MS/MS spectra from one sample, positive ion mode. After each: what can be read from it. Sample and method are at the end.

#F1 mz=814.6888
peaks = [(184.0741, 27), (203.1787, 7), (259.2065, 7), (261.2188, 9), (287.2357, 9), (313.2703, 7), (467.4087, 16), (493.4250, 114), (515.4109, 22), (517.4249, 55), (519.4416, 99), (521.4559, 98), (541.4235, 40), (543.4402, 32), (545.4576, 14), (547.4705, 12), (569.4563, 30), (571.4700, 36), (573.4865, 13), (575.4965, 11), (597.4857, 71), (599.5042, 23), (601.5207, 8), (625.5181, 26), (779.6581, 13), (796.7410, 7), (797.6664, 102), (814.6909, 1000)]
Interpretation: Level 3: TG 48:5 | C51H88O6 | [M+NH4]+. It comes off at 9.6 min.

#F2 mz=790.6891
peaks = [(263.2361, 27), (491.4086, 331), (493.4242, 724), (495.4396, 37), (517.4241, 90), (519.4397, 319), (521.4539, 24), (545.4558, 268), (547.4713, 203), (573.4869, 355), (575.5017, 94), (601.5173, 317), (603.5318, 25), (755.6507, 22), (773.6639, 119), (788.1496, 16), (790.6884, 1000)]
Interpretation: triacylglycerol; TG 46:3; C49H88O6; [M+NH4]+. It comes off at 9.7 min.

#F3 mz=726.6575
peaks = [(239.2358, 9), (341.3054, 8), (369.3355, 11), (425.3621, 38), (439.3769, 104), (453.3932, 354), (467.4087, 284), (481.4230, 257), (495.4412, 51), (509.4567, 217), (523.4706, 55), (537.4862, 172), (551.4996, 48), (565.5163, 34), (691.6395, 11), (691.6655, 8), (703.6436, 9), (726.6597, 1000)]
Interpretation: Lipid: TG 41:0 (C44H84O6, [M+NH4]+). It comes off at 9.7 min.

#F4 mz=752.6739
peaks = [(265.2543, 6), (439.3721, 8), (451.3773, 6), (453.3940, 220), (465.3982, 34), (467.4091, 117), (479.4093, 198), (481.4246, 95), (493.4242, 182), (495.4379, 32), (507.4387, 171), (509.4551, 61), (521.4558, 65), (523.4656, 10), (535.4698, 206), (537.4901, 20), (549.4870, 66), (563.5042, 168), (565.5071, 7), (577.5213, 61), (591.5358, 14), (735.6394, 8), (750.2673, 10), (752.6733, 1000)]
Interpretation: Lipid: TG 43:1 (C46H86O6, [M+NH4]+). It comes off at 9.7 min.

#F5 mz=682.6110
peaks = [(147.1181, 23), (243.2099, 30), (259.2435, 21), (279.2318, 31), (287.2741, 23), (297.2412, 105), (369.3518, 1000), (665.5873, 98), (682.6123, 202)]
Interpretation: Lipid CE 18:2;O (C45H76O3, [M+NH4]+); chains and positions are not fixed. Estimated probability 0.99. It comes off at 9.7 min.

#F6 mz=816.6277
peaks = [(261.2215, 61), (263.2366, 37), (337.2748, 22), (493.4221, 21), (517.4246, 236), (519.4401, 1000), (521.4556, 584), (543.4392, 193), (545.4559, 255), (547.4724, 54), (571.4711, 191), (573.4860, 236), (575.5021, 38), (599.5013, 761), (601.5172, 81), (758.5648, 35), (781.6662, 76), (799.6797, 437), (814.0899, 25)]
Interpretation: No confident match or formula. It comes off at 9.7 min.

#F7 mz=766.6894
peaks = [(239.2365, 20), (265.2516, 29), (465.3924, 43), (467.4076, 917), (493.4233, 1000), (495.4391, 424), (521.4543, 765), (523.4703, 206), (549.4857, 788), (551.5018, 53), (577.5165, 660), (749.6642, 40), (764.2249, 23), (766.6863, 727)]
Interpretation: triacylglycerol; TG 44:1; C47H88O6; [M+NH4]+. It comes off at 9.9 min.

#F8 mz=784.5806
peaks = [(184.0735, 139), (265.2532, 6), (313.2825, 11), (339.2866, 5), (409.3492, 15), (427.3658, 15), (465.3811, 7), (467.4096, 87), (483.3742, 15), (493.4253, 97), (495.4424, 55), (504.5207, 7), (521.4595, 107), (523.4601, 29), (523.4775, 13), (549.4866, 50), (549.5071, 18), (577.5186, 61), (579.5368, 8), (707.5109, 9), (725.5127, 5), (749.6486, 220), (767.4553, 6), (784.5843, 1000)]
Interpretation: Unassigned. It comes off at 9.9 min.

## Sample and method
Organism: Homo sapiens
Clinical group: bipolar disorder (type I)
Material: fasted plasma
Method: positive mode QTOF
Title: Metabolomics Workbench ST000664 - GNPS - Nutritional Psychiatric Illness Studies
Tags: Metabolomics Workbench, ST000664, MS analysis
